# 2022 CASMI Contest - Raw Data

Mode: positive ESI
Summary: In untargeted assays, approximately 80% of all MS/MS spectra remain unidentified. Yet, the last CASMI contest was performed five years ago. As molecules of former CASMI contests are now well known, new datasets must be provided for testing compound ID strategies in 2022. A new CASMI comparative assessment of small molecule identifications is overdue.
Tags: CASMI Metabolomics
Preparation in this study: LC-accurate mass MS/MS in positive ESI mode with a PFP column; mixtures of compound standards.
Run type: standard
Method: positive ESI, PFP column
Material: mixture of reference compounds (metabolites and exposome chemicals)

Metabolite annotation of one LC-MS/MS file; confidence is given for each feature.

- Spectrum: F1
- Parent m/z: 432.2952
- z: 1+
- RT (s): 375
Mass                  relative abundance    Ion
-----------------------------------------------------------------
60.045                214                   C2H6NO+
84.940                48
88.040                110                   C3H6NO2+
95.085                56                    C7H11+
102.920               56
106.050               999                   C3H8NO3+
215.747               289
253.825               45
304.250               59
330.161               49
362.332               53
-> Likely formula C22H41NO7 ([M+H]+, ion C22H42NO7+).

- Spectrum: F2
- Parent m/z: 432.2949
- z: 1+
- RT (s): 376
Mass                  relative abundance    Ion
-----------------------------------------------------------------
60.045                228                   C2H6NO+
70.952                51
88.039                94                    C3H6NO2+
106.050               999                   C3H8NO3+
149.133               60                    C11H17+
191.192               58
215.757               308
226.973               55
246.253               63
304.249               74
396.294               55
-> Likely formula C22H41NO7 ([M+H]+, ion C22H42NO7+). Likely class: Carboxylic acids and derivatives.

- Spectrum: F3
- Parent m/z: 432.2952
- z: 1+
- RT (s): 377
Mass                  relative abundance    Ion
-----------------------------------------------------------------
60.045                307                   C2H6NO+
67.039                51
88.039                133                   C3H6NO2+
106.050               999                   C3H8NO3+
135.117               88                    C10H15+
149.132               52                    C11H17+
157.820               58
215.764               177
-> Likely formula C22H41NO7 ([M+H]+, ion C22H42NO7+).

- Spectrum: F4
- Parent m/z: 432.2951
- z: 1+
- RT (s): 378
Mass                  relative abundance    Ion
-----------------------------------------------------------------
52.904                49
60.045                267                   C2H6NO+
69.070                75                    C5H9+
88.039                124                   C3H6NO2+
106.050               999                   C3H8NO3+
128.921               59
128.966               61
132.111               53
215.749               317
357.290               61
387.197               58
-> Likely formula C22H41NO7 ([M+H]+, ion C22H42NO7+).

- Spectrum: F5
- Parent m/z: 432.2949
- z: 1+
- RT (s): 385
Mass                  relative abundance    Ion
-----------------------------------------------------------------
60.044                264                   C2H6NO+
66.888                39
69.070                50                    C5H9+
88.039                178                   C3H6NO2+
106.050               999                   C3H8NO3+
130.049               50                    C5H8NO3+
200.878               38
215.760               153
236.763               40
263.877               49
304.253               50
328.376               48
363.859               44
-> Likely formula C22H41NO7 ([M+H]+, ion C22H42NO7+).

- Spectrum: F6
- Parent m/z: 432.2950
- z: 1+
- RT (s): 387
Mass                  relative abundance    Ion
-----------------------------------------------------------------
60.045                233                   C2H6NO+
88.039                85                    C3H6NO2+
106.050               999                   C3H8NO3+
118.869               49
202.815               54
215.750               352
304.246               74
336.212               62
-> Likely formula C22H41NO7 ([M+H]+, ion C22H42NO7+).

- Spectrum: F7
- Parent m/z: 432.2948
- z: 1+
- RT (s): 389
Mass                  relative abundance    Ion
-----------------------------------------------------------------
60.044                152                   C2H6NO+
69.070                62                    C5H9+
88.039                137                   C3H6NO2+
106.050               999                   C3H8NO3+
220.084               69
-> Likely formula C22H41NO7 ([M+H]+, ion C22H42NO7+).
